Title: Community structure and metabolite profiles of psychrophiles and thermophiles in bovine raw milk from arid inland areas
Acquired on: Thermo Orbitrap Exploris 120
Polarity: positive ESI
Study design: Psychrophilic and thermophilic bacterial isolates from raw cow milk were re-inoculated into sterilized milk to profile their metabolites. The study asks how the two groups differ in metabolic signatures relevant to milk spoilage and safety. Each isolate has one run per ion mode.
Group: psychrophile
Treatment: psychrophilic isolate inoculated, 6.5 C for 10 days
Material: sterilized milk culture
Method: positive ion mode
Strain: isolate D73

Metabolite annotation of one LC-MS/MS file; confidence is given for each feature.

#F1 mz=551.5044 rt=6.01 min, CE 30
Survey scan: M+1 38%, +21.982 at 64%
strong (>30%): 71.0857 [C5H11+] 81.0700 [C6H9+] 83.0855 [C6H11+] 85.1013 [C6H13+] 95.0856 [C7H11+] 109.1012 [C8H13+]
medium (5-30%): 67.0545 [C5H7+] 69.0702 [C5H9+] 97.1013 [C7H13+] 123.1169 [C9H15+] 137.1333 [C10H17+] 439.2051 495.2668 551.5071 [precursor]
Interpretation: Composition C35H67O4+; not identified further. Likely class: Glycerolipids. Estimated probability 1.00.

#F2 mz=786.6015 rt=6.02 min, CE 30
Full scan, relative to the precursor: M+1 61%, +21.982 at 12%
strong (>30%): 184.0736 [C5H15NO4P+]
weak (<5%): 86.0965 [C5H12N+] 124.9999
Interpretation: Lipid: PC 36:2 (C44H84NO8P, [M+H]+).

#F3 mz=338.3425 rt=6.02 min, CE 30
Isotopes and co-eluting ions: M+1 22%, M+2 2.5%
strong (>30%): 57.0700 [C4H9+] 69.0700 [C5H9+] 71.0856 [C5H11+] 81.0700 [C6H9+] 83.0856 [C6H11+] 95.0856 [C7H11+] 97.1013 [C7H13+] 100.0760 [C5H10NO+] 109.1013 [C8H13+] 111.1170 [C8H15+] 114.0914 [C6H12NO+] 121.1013 [C9H13+] 135.1169 [C10H15+] 338.3424 [precursor]
Interpretation: Composition C22H44NO+; not identified further. Likely class: Fatty Acyls. Estimated probability 1.00.

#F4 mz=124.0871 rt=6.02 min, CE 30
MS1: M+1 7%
strong (>30%): 42.0339 [C2H4N+ (loss of C4H6N2)] 124.0871 [precursor]
weak (<5%): 83.0605 [C4H7N2+ (loss of C2H3N)]
Interpretation: Likely formula C6H9N3 ([M+H]+, ion C6H10N3+). Estimated probability 0.92.
Ranked candidates for C6H9N3 [M+H]+: 2,4,6-trimethyl-1,3,5-triazine, Cc1nc(C)nc(C)n1 (43%); 3,3'-Iminobispropanenitrile, N#CCCNCCC#N (10%); 2,5-dimethylpyrimidin-4-amine, Cc1ncc(C)c(N)n1 (3%); none of these (44%)

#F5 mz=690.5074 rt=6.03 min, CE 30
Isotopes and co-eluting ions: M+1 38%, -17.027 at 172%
strong (>30%): 81.0699 [C6H9+] 95.0857 [C7H11+] 575.5043
medium (5-30%): 83.0856 [C6H11+] 85.1015 [C6H13+] 97.1010 [C7H13+] 109.1015 [C8H13+] 121.1008 [C9H13+] 123.1167 [C9H15+] 155.0110 [C3H8O5P+] 164.0932 263.2374 [C18H31O+] 313.2747 [C19H37O3+] 576.5072
Interpretation: Composition C37H73NO8P+; not identified further. Estimated probability 1.00.

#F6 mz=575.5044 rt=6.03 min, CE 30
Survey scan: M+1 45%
strong (>30%): 67.0544 [C5H7+] 71.0857 [C5H11+] 81.0700 [C6H9+] 83.0856 [C6H11+] 85.1013 [C6H13+] 95.0857 [C7H11+] 109.1013 [C8H13+]
medium (5-30%): 69.0700 [C5H9+] 93.0700 [C7H9+] 97.1013 [C7H13+] 121.1012 [C9H13+] 123.1169 [C9H15+] 137.1331 [C10H17+] 575.5077 [precursor]
Interpretation: Composition C37H67O4+; not identified further. Estimated probability 1.00.

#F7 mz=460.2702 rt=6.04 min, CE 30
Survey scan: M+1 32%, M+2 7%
strong (>30%): 119.0857 [C9H11+] 135.0807 [C9H11O+]
medium (5-30%): 69.0336 [C4H5O+] 120.0892
weak (<5%): 107.0855 129.0549 [C6H9O3+] 136.0843 147.0652
Interpretation: Precursor ion composition C26H38NO6+; no structure assigned.

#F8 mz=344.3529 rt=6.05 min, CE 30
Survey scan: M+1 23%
strong (>30%): 344.3544 [precursor]
medium (5-30%): 88.0759 106.0865 134.0816
weak (<5%): 57.0700 [C4H9+] 71.0859 [C5H11+] 74.0604 116.0719 202.9340 283.2641 284.2947 [C18H38NO+ (loss of C3H8O)] 311.1647 326.3432 [C21H44NO+ (loss of H2O)]
Interpretation: Composition C21H46NO2+; not identified further. Estimated probability 1.00.

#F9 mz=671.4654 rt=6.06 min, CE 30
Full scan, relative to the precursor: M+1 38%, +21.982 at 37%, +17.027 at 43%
strong (>30%): 71.0856 [C5H11+] 81.0700 [C6H9+] 83.0856 [C6H11+] 85.1013 [C6H13+] 95.0857 [C7H11+] 109.1012 [C8H13+] 120.9662 121.1014 [C9H13+] 155.0107 [C3H8O5P+] 173.1327 [C13H17+] 261.2218 [C18H29O+] 313.2749 [C19H37O3+] 551.5046 [C35H67O4+ (loss of C2HO4P)] 573.4877 [C37H65O4+ (loss of H3PO4)]
Interpretation: Likely formula C37H67O8P ([M+H]+, ion C37H68O8P+). Likely class: Glycerophospholipids. Estimated probability 0.99.

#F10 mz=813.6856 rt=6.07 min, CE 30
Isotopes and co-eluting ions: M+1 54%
strong (>30%): 184.0736 [C5H15NO4P+]
medium (5-30%): 86.0965 [C5H12N+]
weak (<5%): 124.9999 185.0775
Interpretation: [M+H]+ of SM 42:2;O2, C47H93N2O6P. Estimated probability 0.98.

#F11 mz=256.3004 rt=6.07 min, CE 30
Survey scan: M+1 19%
strong (>30%): 256.3007 [precursor]
medium (5-30%): 57.0701 [C4H9+ (loss of C13H29N)] 71.0857 [C5H11+ (loss of C12H27N)]
weak (<5%): 59.0694 85.1013 [C6H13+ (loss of C11H25N)] 88.0760 102.0919 240.0977
Interpretation: Composition C17H38N+; not identified further. Estimated probability 1.00.

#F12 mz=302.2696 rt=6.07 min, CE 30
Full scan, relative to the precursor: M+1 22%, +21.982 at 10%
strong (>30%): 57.0697 [C4H9+] 71.0858 [C5H11+] 85.1015 [C6H13+] 88.0757 [C4H10NO+] 106.0864 [C4H12NO2+ (loss of C13H24O)] 241.2170 [C15H29O2+ (loss of C2H7NO)]
medium (5-30%): 221.2453 302.2678 [precursor]
Interpretation: Likely formula C17H35NO3 ([M+H]+, ion C17H36NO3+). Estimated probability 0.96.
Ranked candidates for C17H35NO3 [M+H]+: N,N-bis(2-hydroxyethyl)tridecanamide, CCCCCCCCCCCCC(=O)N(CCO)CCO (16%); none of these (84%)

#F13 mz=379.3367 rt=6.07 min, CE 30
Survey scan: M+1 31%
strong (>30%): 69.0701 [C5H9+]
medium (5-30%): 57.0700 [C4H9+] 70.0379 81.0699 [C6H9+] 83.0858 [C6H11+] 95.0857 [C7H11+] 107.0856 [C8H11+] 121.1015 [C9H13+] 125.1325 [C9H17+] 145.1014 [C11H13+] 159.1180 [C12H15+] 253.1957 [C19H25+ (loss of C9H18)] 328.6819 379.3358 [precursor]
Interpretation: Composition C28H43+; not identified further. Estimated probability 0.99.
Ranked candidates: Ergosterol, CC(C)C(C)C=CC(C)C1CCC2C3=CC=C4CC(O)CCC4(C)C3CCC21C as [M+H-H2O]+ (30%); CC1=C(C=CC2=CCCC3(C)C2CCC3C(C)C=CC(C)C(C)C)CC(O)CC1 as [M+H-H2O]+ (4%); 5alpha-ergosta-7,22-diene-3beta,5-diol, CC(C)C(C)C=CC(C)C1CCC2C3=CCC4(O)CC(O)CCC4(C)C3CCC21C as [M+H-2H2O]+ (4%); CC(C)C(C)C=CC(C)C1CCC2C3C(O)C=C4CC(O)CCC4(C)C3CCC12C as [M+H-2H2O]+ (4%); none of these (58%)

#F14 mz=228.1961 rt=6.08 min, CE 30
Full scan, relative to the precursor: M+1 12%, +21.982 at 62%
strong (>30%): 81.0701 [C6H9+ (loss of C7H17NO2)] 83.0858 [C6H11+ (loss of C7H15NO2)] 95.0857 [C7H11+ (loss of C6H15NO2)] 97.1016 [C7H13+ (loss of C6H13NO2)] 109.1014 [C8H13+ (loss of C5H13NO2)]
medium (5-30%): 67.0543 [C5H7+ (loss of C8H19NO2)] 69.0702 [C5H9+ (loss of C8H17NO2)] 123.1172 [C9H15+ (loss of C4H11NO2)] 151.1484 [C11H19+ (loss of C2H7NO2)]
Interpretation: Composition C13H26NO2+; not identified further. Estimated probability 1.00.

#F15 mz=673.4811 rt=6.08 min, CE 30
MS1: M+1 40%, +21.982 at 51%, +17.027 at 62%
strong (>30%): 71.0857 [C5H11+] 81.0701 [C6H9+] 83.0857 [C6H11+] 85.1013 [C6H13+] 95.0857 [C7H11+] 109.1014 [C8H13+] 123.1171 [C9H15+] 313.2750 [C19H37O3+] 575.5047 [C37H67O4+ (loss of H3PO4)]
medium (5-30%): 97.1014 [C7H13+] 155.0109 [C3H8O5P+] 263.2374 [C18H31O+] 337.2730 576.5081
Interpretation: Likely formula C37H69O8P ([M+H]+, ion C37H70O8P+). Estimated probability 0.99.

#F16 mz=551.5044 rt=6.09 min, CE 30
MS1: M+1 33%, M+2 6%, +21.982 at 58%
strong (>30%): 71.0857 [C5H11+] 81.0701 [C6H9+] 83.0858 [C6H11+] 85.1013 [C6H13+] 95.0857 [C7H11+] 109.1014 [C8H13+]
medium (5-30%): 67.0543 [C5H7+] 69.0701 [C5H9+] 97.1013 [C7H13+] 123.1171 [C9H15+] 383.1420 439.2032 495.2668 551.5063 [precursor]
Interpretation: Composition C35H67O4+; not identified further. Estimated probability 1.00.

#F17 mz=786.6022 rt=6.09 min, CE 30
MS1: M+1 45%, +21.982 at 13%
strong (>30%): 184.0737 [C5H15NO4P+]
medium (5-30%): 86.0966 [C5H12N+]
weak (<5%): 125.0003 185.0778
Interpretation: Lipid: PC 36:2 (C44H84NO8P, [M+H]+).

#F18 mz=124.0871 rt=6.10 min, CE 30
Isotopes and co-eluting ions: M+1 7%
strong (>30%): 42.0339 [C2H4N+ (loss of C4H6N2)] 124.0871 [precursor]
weak (<5%): 83.0605 [C4H7N2+ (loss of C2H3N)]
Interpretation: Likely formula C6H9N3 ([M+H]+, ion C6H10N3+). Estimated probability 0.92.
Ranked candidates for C6H9N3 [M+H]+: 2,4,6-trimethyl-1,3,5-triazine, Cc1nc(C)nc(C)n1 (43%); 3,3'-Iminobispropanenitrile, N#CCCNCCC#N (10%); 2,5-dimethylpyrimidin-4-amine, Cc1ncc(C)c(N)n1 (3%); none of these (44%)

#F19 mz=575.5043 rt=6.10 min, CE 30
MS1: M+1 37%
strong (>30%): 67.0544 [C5H7+] 71.0857 [C5H11+] 81.0700 [C6H9+] 83.0857 [C6H11+] 85.1013 [C6H13+] 95.0857 [C7H11+] 109.1014 [C8H13+]
medium (5-30%): 69.0700 [C5H9+] 93.0700 [C7H9+] 97.1013 [C7H13+] 107.0857 [C8H11+] 121.1014 [C9H13+] 123.1170 [C9H15+] 575.5074 [precursor]
Interpretation: Composition C37H67O4+; not identified further. Estimated probability 1.00.

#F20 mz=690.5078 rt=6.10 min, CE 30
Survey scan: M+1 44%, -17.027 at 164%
strong (>30%): 81.0699 [C6H9+] 95.0855 [C7H11+] 575.5034
medium (5-30%): 83.0856 [C6H11+] 85.1014 [C6H13+] 97.1012 [C7H13+] 109.1015 [C8H13+] 123.1172 [C9H15+] 135.1172 [C10H15+] 155.0105 [C3H8O5P+] 239.2372 [C16H31O+] 263.2379 [C18H31O+] 313.2749 [C19H37O3+] 576.5104
Interpretation: Composition C37H73NO8P+; not identified further. Estimated probability 0.94.

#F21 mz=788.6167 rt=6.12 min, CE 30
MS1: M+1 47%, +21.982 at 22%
strong (>30%): 184.0736 [C5H15NO4P+]
medium (5-30%): 86.0965 [C5H12N+] 185.0770
weak (<5%): 125.0000
Interpretation: [M+H]+ of PC 36:1, C44H86NO8P. Estimated probability 0.95.

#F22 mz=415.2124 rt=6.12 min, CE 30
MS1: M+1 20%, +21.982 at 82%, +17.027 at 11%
strong (>30%): 119.0857 [C9H11+]
medium (5-30%): 95.0859 [C7H11+]
weak (<5%): 97.0651 109.0650 [C7H9O+] 109.1015
Interpretation: Ion formula probably C24H31O6+. Estimated probability 0.89.
Ranked candidates for C24H30O6 [M+H]+: Dimethyldibenzylidene sorbitol, Cc1ccc(C2OC3COC(c4ccc(C)c(C)c4)OC3C(C(O)CO)O2)cc1C (15%); CCc1ccc(C2OC3COC(c4ccc(CC)cc4)OC3C(C(O)CO)O2)cc1 (4%); none of these (81%)

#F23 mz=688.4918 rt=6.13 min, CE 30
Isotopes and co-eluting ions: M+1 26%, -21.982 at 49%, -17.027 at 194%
strong (>30%): 73.0472 81.0702 [C6H9+] 89.0598 95.0857 [C7H11+] 121.1012 [C9H13+] 123.1170 [C9H15+] 135.1171 [C10H15+] 184.0732 [C5H15NO4P+] 361.0288 363.0236 573.4875 574.4971 [C33H69NO4P+ (loss of C4H2O4)]
medium (5-30%): 93.0703 [C7H9+] 109.1016 [C8H13+]
Interpretation: Composition C37H71NO8P+; not identified further. Likely class: Glycerophospholipids. Estimated probability 0.93.

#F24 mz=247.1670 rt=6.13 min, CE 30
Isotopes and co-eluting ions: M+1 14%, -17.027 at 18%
strong (>30%): 124.0871 [C6H10N3+ (loss of C6H9N3)]
medium (5-30%): 148.0873 [C8H10N3+ (loss of C4H9N3)] 165.1142 [C8H13N4+ (loss of C4H6N2)]
weak (<5%): 168.8746
Interpretation: Composition C12H19N6+; not identified further. Estimated probability 0.98.

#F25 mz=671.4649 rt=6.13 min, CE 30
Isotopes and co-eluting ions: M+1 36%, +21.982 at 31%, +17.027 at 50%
strong (>30%): 71.0857 [C5H11+] 81.0700 [C6H9+] 83.0857 [C6H11+] 85.1014 [C6H13+] 95.0858 [C7H11+] 109.1013 [C8H13+] 120.9664 123.1169 [C9H15+] 135.1173 [C10H15+] 173.1327 [C13H17+] 261.2215 [C18H29O+] 313.2745 [C19H37O3+] 551.5051 [C35H67O4+ (loss of C2HO4P)] 573.4879 [C37H65O4+ (loss of H3PO4)]
Interpretation: Likely formula C37H67O8P ([M+H]+, ion C37H68O8P+). Likely class: Glycerophospholipids. Estimated probability 0.99.

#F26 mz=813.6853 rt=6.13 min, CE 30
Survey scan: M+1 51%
strong (>30%): 184.0737 [C5H15NO4P+]
medium (5-30%): 86.0966 [C5H12N+]
weak (<5%): 124.9999 185.0771
Interpretation: Level 3: SM 42:2;O2 | C47H93N2O6P | [M+H]+.

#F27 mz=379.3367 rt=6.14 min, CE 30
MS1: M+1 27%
strong (>30%): 69.0701 [C5H9+]
medium (5-30%): 57.0701 [C4H9+] 78.9377 81.0702 [C6H9+] 83.0857 [C6H11+] 107.0859 [C8H11+] 109.1019 [C8H13+] 145.1013 [C11H13+] 157.1015 [C12H13+] 159.1167 [C12H15+] 366.7729 379.3323 [precursor]
Interpretation: Composition C28H43+; not identified further. Likely class: Steroids and steroid derivatives. Estimated probability 0.99.

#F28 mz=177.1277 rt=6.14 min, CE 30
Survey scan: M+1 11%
strong (>30%): 137.0966 [C9H13O+ (loss of C3H4)] 177.1278 [precursor]
medium (5-30%): 98.9644 119.0855 [C9H11+ (loss of C3H6O)] 133.1017 [C10H13+ (loss of C2H4O)] 135.0807 [C9H11O+ (loss of C3H6)] 147.0930 149.1331 [C11H17+ (loss of CO)] 161.0966 [C11H13O+ (loss of CH4)]
Interpretation: Composition C12H17O+; not identified further. Estimated probability 1.00.

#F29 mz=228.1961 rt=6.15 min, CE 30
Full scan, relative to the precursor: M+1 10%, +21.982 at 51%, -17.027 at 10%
strong (>30%): 81.0700 [C6H9+ (loss of C7H17NO2)] 83.0855 [C6H11+ (loss of C7H15NO2)] 95.0857 [C7H11+ (loss of C6H15NO2)] 109.1015 [C8H13+ (loss of C5H13NO2)] 175.1480 [C13H19+ (loss of 2 H2O + NH3)]
medium (5-30%): 67.0546 [C5H7+ (loss of C8H19NO2)] 69.0700 [C5H9+ (loss of C8H17NO2)] 92.9543 97.1011 [C7H13+ (loss of C6H13NO2)] 184.1771
Interpretation: Composition C13H26NO2+; not identified further. Estimated probability 1.00.

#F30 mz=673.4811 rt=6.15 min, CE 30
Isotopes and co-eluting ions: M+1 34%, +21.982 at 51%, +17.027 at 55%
strong (>30%): 71.0856 [C5H11+] 81.0699 [C6H9+] 83.0856 [C6H11+] 95.0856 [C7H11+] 109.1014 [C8H13+] 123.1171 [C9H15+] 155.0103 [C3H8O5P+] 313.2745 [C19H37O3+] 337.2748 [C21H37O3+] 575.5036 [C37H67O4+ (loss of H3PO4)]
medium (5-30%): 85.1013 [C6H13+] 97.1013 [C7H13+] 263.2372 [C18H31O+] 576.5073
Interpretation: Likely formula C37H69O8P ([M+H]+, ion C37H70O8P+). Likely class: Glycerophospholipids. Estimated probability 0.99.

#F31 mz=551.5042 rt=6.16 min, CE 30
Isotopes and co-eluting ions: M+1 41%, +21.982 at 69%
strong (>30%): 71.0857 [C5H11+] 81.0700 [C6H9+] 83.0857 [C6H11+] 85.1013 [C6H13+] 95.0857 [C7H11+] 97.1014 [C7H13+] 109.1014 [C8H13+] 439.2035
medium (5-30%): 67.0542 [C5H7+] 69.0701 [C5H9+] 123.1169 [C9H15+] 383.1412 495.2687 551.5030 [precursor]
Interpretation: Composition C35H67O4+; not identified further. Estimated probability 1.00.

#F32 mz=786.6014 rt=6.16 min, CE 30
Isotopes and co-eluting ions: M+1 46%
strong (>30%): 184.0736 [C5H15NO4P+]
weak (<5%): 86.0966 [C5H12N+] 124.9999 185.0772
Interpretation: Fragments are those of a phosphatidylcholine. Mass fits PC 36:2, C44H84NO8P, as [M+H]+.

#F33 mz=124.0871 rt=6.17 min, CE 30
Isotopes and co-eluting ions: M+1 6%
strong (>30%): 42.0339 [C2H4N+ (loss of C4H6N2)] 124.0871 [precursor]
weak (<5%): 83.0604 [C4H7N2+ (loss of C2H3N)]
Interpretation: Likely formula C6H9N3 ([M+H]+, ion C6H10N3+). Estimated probability 0.92.
Ranked candidates for C6H9N3 [M+H]+: 2,4,6-trimethyl-1,3,5-triazine, Cc1nc(C)nc(C)n1 (43%); 3,3'-Iminobispropanenitrile, N#CCCNCCC#N (10%); 2,5-dimethylpyrimidin-4-amine, Cc1ncc(C)c(N)n1 (3%); none of these (44%)
